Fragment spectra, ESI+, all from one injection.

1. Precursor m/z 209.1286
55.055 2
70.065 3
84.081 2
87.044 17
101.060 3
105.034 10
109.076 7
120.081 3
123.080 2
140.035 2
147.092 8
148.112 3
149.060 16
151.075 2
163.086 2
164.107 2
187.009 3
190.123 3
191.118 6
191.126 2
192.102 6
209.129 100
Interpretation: Composition C11H17N2O2+; not identified further. Confidence 0.98. Retention 73 s.

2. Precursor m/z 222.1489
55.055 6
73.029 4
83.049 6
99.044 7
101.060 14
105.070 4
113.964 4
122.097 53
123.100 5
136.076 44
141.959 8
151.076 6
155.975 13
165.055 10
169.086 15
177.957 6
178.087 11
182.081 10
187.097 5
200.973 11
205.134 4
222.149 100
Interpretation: Composition C13H20NO2+; not identified further. Confidence 0.98. Retention 75 s.

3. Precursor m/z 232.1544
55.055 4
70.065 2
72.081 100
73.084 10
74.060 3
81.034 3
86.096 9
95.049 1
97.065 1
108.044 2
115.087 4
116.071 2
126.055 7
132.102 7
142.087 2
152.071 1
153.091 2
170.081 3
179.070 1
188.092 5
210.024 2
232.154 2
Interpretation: Composition C11H22NO4+; not identified further. Confidence 1.00. Retention 74 s.
